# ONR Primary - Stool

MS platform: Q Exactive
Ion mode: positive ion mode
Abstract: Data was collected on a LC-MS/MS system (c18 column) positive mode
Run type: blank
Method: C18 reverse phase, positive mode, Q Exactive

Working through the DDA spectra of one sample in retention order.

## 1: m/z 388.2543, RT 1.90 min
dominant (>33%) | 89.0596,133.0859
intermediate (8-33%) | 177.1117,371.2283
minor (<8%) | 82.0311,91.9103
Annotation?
[M+NH4]+ of C16H34O9: Octaethylene glycol, OCCOCCOCCOCCOCCOCCOCCOCCO, or an isomer much like it. Class: Organooxygen compounds.
Candidates for C16H34O9 [M+NH4]+, with the chance of each: 0.45 Octaethylene glycol, OCCOCCOCCOCCOCCOCCOCCOCCO | 0.55 something else
Annotated peaks: 371.2283 C16H35O9+ | 177.1117 C8H17O4+ | 133.0859 C6H13O3+ | 89.0596 C4H9O2+

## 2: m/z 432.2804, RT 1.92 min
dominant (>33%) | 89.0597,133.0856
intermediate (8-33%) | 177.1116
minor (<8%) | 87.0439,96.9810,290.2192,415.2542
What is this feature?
[M+NH4]+ of C18H38O10: Nonaethylene glycol, OCCOCCOCCOCCOCCOCCOCCOCCOCCO, or an isomer much like it. Class: Organooxygen compounds.
Candidates for C18H38O10 [M+NH4]+, with the chance of each: 0.49 Nonaethylene glycol, OCCOCCOCCOCCOCCOCCOCCOCCOCCO | 0.51 something else
Annotated peaks: 415.2542 C18H39O10+ | 177.1116 C8H17O4+ | 133.0856 C6H13O3+ | 89.0597 C4H9O2+ | 87.0439 C4H7O2+

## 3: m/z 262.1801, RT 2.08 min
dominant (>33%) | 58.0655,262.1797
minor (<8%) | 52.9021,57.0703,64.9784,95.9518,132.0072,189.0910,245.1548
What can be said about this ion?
Composition C16H24NO2+; not identified further.
Annotated peaks: 262.1797 precursor | 189.0910 C12H13O2+ | 58.0655 C3H8N+ | 57.0703 C4H9+

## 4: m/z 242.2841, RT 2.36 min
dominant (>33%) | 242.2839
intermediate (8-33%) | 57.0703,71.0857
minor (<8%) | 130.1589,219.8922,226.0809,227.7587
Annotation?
Composition C16H36N+; not identified further. Class: Organonitrogen compounds.
Annotated peaks: 242.2839 precursor | 130.1589 C8H20N+ | 71.0857 C5H11+ | 57.0703 C4H9+

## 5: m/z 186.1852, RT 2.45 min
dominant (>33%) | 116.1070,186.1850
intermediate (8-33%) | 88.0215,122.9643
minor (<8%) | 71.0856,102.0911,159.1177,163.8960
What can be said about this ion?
Likely formula C11H23NO ([M+H]+, ion C11H24NO+).
Candidates for C11H23NO [M+H]+, with the chance of each: 0.12 CCC(C)CNC(=O)C(C)C(C)C (in silico) | 0.08 N-[(2S)-2-methylbutyl]hexanamide, CCCCCC(=O)NCC(C)CC | 0.08 3-methyl-N-(2-methylbutyl)pentanamide, CCC(C)CNC(=O)CC(C)CC | 0.07 N-pentylhexanamide, CCCCCNC(=O)CCCCC | 0.65 something else
Annotated peaks: 186.1850 precursor | 116.1070 C6H14NO+ | 102.0911 C5H12NO+ | 71.0856 C5H11+

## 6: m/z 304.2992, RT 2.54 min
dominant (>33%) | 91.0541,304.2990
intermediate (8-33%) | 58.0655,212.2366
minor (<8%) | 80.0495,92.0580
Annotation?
Composition C21H38N+; not identified further. Class: Benzene and substituted derivatives.
Annotated peaks: 304.2990 precursor | 212.2366 C14H30N+ | 91.0541 C7H7+ | 80.0495 C5H6N+ | 58.0655 C3H8N+

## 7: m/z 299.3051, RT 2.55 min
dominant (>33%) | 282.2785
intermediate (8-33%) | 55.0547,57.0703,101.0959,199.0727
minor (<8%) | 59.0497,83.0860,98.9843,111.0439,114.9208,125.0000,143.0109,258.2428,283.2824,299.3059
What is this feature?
Tentative composition C18H39N2O+.
Annotated peaks: 299.3059 precursor | 282.2785 C18H36NO+ | 101.0959 C6H13O+ | 83.0860 C6H11+ | 57.0703 C4H9+ | 55.0547 C4H7+

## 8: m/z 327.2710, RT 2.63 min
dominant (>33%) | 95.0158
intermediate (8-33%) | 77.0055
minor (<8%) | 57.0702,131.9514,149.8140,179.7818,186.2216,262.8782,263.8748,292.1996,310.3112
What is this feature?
Unknown.

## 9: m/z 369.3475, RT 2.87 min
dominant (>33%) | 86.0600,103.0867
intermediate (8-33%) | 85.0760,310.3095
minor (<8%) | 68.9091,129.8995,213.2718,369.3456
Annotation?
Likely formula C22H44N2O2 ([M+H]+, ion C22H45N2O2+).
Candidates for C22H44N2O2 [M+H]+, with the chance of each: 0.17 CCCCCCCCCCCCCCCCCC(=O)NCCNC(C)=O (in silico) | 0.83 something else
Annotated peaks: 369.3456 precursor | 310.3095 C20H40NO+ | 103.0867 C4H11N2O+ | 86.0600 C4H8NO+ | 85.0760 C4H9N2+

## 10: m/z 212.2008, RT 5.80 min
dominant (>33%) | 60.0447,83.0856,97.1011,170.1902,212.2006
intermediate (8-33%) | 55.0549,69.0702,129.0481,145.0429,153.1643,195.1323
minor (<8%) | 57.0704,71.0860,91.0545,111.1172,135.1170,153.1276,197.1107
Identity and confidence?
Composition C13H26NO+; not identified further.
Annotated peaks: 212.2006 precursor | 170.1902 C11H24N+ | 153.1643 C11H21+ | 153.1276 C10H17O+ | 111.1172 C8H15+ | 97.1011 C7H13+ | 91.0545 C7H7+ | 83.0856 C6H11+ | 71.0860 C5H11+ | 69.0702 C5H9+ | 60.0447 C2H6NO+ | 57.0704 C4H9+ | 55.0549 C4H7+

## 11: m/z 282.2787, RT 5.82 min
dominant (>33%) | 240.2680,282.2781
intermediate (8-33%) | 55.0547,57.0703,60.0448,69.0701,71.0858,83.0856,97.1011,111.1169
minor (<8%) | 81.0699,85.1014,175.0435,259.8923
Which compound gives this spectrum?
Composition C18H36NO+; not identified further.
Candidates, with the chance of each: 0.27 N-[(E)-hexadec-2-enyl]acetamide, CCCCCCCCCCCCCC=CCNC(C)=O as [M+H]+ | 0.08 N-[(2S,3R)-3-hydroxyhexadecan-2-yl]acetamide, CCCCCCCCCCCCCC(O)C(C)NC(C)=O as [M+H-H2O]+ | 0.65 something else
Annotated peaks: 282.2781 precursor | 240.2680 C16H34N+ | 111.1169 C8H15+ | 97.1011 C7H13+ | 85.1014 C6H13+ | 83.0856 C6H11+ | 81.0699 C6H9+ | 71.0858 C5H11+ | 69.0701 C5H9+ | 60.0448 C2H6NO+ | 57.0703 C4H9+ | 55.0547 C4H7+

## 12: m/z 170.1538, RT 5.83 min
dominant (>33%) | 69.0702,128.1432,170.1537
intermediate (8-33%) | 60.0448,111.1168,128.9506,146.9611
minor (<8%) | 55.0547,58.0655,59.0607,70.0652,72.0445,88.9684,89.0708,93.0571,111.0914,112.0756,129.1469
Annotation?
Composition C10H20NO+; not identified further.
Annotated peaks: 170.1537 precursor | 128.1432 C8H18N+ | 111.1168 C8H15+ | 72.0445 C3H6NO+ | 70.0652 C4H8N+ | 69.0702 C5H9+ | 60.0448 C2H6NO+

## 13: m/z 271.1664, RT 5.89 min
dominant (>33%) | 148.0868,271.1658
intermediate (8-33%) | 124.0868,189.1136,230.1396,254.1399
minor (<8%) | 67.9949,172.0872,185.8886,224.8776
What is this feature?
Tentative composition C14H19N6+.
Annotated peaks: 271.1658 precursor | 254.1399 C14H16N5+ | 230.1396 C12H16N5+ | 189.1136 C10H13N4+ | 172.0872 C10H10N3+ | 148.0868 C8H10N3+ | 124.0868 C6H10N3+

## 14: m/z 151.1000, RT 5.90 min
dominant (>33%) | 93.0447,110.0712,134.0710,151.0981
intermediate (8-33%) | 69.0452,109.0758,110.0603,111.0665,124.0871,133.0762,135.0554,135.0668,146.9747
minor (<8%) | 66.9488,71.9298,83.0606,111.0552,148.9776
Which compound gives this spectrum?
Composition C7H11N4+; not identified further.
Annotated peaks: 151.0981 precursor | 135.0668 C6H7N4+ | 134.0710 C7H8N3+ | 124.0871 C6H10N3+ | 111.0665 C4H7N4+ | 110.0712 C5H8N3+ | 109.0758 C6H9N2+ | 93.0447 C5H5N2+ | 83.0606 C4H7N2+ | 69.0452 C3H5N2+

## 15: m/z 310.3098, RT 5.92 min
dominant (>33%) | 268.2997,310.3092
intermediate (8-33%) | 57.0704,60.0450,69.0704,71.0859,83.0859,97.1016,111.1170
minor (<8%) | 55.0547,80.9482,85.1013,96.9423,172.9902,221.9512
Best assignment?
Composition C20H40NO+; not identified further.
Candidates for C20H39NO [M+H]+, with the chance of each: 0.30 N-[(Z)-octadec-9-enyl]acetamide, CCCCCCCCC=CCCCCCCCCNC(C)=O | 0.70 something else
Annotated peaks: 310.3092 precursor | 268.2997 C18H38N+ | 111.1170 C8H15+ | 97.1016 C7H13+ | 85.1013 C6H13+ | 83.0859 C6H11+ | 71.0859 C5H11+ | 69.0704 C5H9+ | 60.0450 C2H6NO+ | 57.0704 C4H9+ | 55.0547 C4H7+

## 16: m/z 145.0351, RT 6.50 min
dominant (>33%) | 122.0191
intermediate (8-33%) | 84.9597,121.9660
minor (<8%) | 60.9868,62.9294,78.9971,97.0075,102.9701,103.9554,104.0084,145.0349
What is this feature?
Not annotated.

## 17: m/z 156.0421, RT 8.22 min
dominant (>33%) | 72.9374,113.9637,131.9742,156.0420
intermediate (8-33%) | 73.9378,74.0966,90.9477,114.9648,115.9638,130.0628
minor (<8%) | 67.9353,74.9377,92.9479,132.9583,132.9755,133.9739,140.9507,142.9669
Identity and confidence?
No annotation.

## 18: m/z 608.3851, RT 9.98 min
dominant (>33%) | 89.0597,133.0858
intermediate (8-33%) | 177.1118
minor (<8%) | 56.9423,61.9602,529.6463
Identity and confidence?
[M+NH4]+ of C26H54O14: HO-PEG13-OH, OCCOCCOCCOCCOCCOCCOCCOCCOCCOCCOCCOCCOCCO, or an isomer much like it. Class: Organooxygen compounds.
Candidates for C26H54O14 [M+NH4]+, with the chance of each: 0.48 HO-PEG13-OH, OCCOCCOCCOCCOCCOCCOCCOCCOCCOCCOCCOCCOCCO | 0.52 something else
Annotated peaks: 177.1118 C8H17O4+ | 133.0858 C6H13O3+ | 89.0597 C4H9O2+

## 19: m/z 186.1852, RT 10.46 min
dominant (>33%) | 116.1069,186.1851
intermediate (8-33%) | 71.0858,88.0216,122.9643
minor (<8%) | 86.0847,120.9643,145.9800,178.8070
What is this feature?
Likely formula C11H23NO ([M+H]+, ion C11H24NO+).
Candidates for C11H23NO [M+H]+, with the chance of each: 0.12 CCC(C)CNC(=O)C(C)C(C)C (in silico) | 0.08 N-[(2S)-2-methylbutyl]hexanamide, CCCCCC(=O)NCC(C)CC | 0.08 3-methyl-N-(2-methylbutyl)pentanamide, CCC(C)CNC(=O)CC(C)CC | 0.07 N-pentylhexanamide, CCCCCNC(=O)CCCCC | 0.65 something else
Annotated peaks: 186.1851 precursor | 116.1069 C6H14NO+ | 71.0858 C5H11+

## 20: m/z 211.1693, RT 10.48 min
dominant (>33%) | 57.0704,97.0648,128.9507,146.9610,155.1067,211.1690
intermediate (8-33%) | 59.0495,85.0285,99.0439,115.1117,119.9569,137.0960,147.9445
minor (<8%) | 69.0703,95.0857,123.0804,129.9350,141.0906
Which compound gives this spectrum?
Likely formula C13H22O2 ([M+H]+, ion C13H23O2+).
Annotated peaks: 211.1690 precursor | 155.1067 C9H15O2+ | 141.0906 C8H13O2+ | 137.0960 C9H13O+ | 123.0804 C8H11O+ | 115.1117 C7H15O+ | 99.0439 C5H7O2+ | 97.0648 C6H9O+ | 95.0857 C7H11+ | 85.0285 C4H5O2+ | 69.0703 C5H9+ | 59.0495 C3H7O+ | 57.0704 C4H9+

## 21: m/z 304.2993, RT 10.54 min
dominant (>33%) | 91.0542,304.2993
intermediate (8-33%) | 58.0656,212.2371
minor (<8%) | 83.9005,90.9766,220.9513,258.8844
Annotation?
Composition C21H38N+; not identified further. Class: Benzene and substituted derivatives.
Annotated peaks: 304.2993 precursor | 212.2371 C14H30N+ | 91.0542 C7H7+ | 58.0656 C3H8N+

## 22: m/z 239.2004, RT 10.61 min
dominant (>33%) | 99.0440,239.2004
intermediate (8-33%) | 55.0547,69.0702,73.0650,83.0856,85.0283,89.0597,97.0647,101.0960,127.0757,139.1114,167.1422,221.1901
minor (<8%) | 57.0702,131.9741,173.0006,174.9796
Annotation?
Composition C15H27O2+; not identified further.
Annotated peaks: 239.2004 precursor | 221.1901 C15H25O+ | 167.1422 C11H19O+ | 139.1114 C9H15O+ | 127.0757 C7H11O2+ | 101.0960 C6H13O+ | 99.0440 C5H7O2+ | 97.0647 C6H9O+ | 85.0283 C4H5O2+ | 83.0856 C6H11+ | 73.0650 C4H9O+ | 69.0702 C5H9+ | 57.0702 C4H9+ | 55.0547 C4H7+

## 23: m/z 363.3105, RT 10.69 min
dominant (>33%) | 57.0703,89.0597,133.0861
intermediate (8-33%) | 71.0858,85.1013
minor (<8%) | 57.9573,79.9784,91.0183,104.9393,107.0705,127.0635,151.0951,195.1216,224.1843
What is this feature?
Formula C20H42O5, ion [M+H]+. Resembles 3,6,9,12-Tetraoxatetracosan-1-ol (CCCCCCCCCCCCOCCOCCOCCOCCO) but not peak for peak; possibly an isomer. Branching and double-bond position are not determined by this spectrum.
Annotated peaks: 195.1216 C8H19O5+ | 107.0705 C4H11O3+ | 85.1013 C6H13+ | 71.0858 C5H11+ | 57.0703 C4H9+

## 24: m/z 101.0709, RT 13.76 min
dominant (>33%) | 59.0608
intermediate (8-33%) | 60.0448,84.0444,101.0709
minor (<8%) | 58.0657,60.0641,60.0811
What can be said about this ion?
Likely formula C4H8N2O ([M+H]+, ion C4H9N2O+). Class: Carboxylic acids and derivatives.
Candidates for C4H8N2O [M+H]+, with the chance of each: 0.11 N-(1-aminoethylidene)acetamide, CC(=O)N=C(C)N | 0.05 N-(methyliminomethyl)acetamide, CN=CNC(C)=O | 0.84 something else
Annotated peaks: 101.0709 precursor | 84.0444 C4H6NO+ | 60.0448 C2H6NO+ | 59.0608 C2H7N2+

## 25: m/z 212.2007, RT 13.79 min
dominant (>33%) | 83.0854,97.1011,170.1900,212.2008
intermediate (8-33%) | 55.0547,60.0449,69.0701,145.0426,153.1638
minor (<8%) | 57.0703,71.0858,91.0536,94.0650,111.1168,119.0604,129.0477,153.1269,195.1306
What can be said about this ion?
Composition C13H26NO+; not identified further.
Annotated peaks: 212.2008 precursor | 170.1900 C11H24N+ | 153.1638 C11H21+ | 153.1269 C10H17O+ | 111.1168 C8H15+ | 97.1011 C7H13+ | 94.0650 C6H8N+ | 91.0536 C7H7+ | 83.0854 C6H11+ | 71.0858 C5H11+ | 69.0701 C5H9+ | 60.0449 C2H6NO+ | 57.0703 C4H9+ | 55.0547 C4H7+

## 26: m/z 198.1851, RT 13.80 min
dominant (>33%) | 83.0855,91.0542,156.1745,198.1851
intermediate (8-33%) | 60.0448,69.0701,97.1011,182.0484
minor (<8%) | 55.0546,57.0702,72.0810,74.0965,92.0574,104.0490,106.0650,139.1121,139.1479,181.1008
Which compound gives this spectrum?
Likely formula C12H23NO ([M+H]+, ion C12H24NO+).
Annotated peaks: 198.1851 precursor | 156.1745 C10H22N+ | 139.1479 C10H19+ | 97.1011 C7H13+ | 91.0542 C7H7+ | 83.0855 C6H11+ | 74.0965 C4H12N+ | 69.0701 C5H9+ | 60.0448 C2H6NO+ | 55.0546 C4H7+

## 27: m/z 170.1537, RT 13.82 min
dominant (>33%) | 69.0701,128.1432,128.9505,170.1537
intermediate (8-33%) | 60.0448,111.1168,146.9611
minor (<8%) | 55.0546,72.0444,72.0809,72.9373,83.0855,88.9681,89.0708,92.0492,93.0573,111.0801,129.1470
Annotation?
Composition C10H20NO+; not identified further.
Annotated peaks: 170.1537 precursor | 128.1432 C8H18N+ | 111.1168 C8H15+ | 111.0801 C7H11O+ | 72.0444 C3H6NO+ | 69.0701 C5H9+ | 60.0448 C2H6NO+

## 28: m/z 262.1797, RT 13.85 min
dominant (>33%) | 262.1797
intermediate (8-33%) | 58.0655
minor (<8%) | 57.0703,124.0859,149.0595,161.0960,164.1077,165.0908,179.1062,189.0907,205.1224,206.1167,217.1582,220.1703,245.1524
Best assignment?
Composition C16H24NO2+; not identified further.
Annotated peaks: 262.1797 precursor | 245.1524 C16H21O2+ | 217.1582 C15H21O+ | 206.1167 C12H16NO2+ | 205.1224 C13H17O2+ | 189.0907 C12H13O2+ | 149.0595 C9H9O2+ | 58.0655 C3H8N+ | 57.0703 C4H9+

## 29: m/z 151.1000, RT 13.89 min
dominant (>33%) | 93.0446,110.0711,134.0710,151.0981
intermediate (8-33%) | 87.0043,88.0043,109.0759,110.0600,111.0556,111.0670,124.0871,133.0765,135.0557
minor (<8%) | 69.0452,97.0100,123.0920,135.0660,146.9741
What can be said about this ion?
Composition C7H11N4+; not identified further.
Annotated peaks: 151.0981 precursor | 134.0710 C7H8N3+ | 124.0871 C6H10N3+ | 111.0670 C4H7N4+ | 110.0711 C5H8N3+ | 109.0759 C6H9N2+ | 93.0446 C5H5N2+ | 69.0452 C3H5N2+
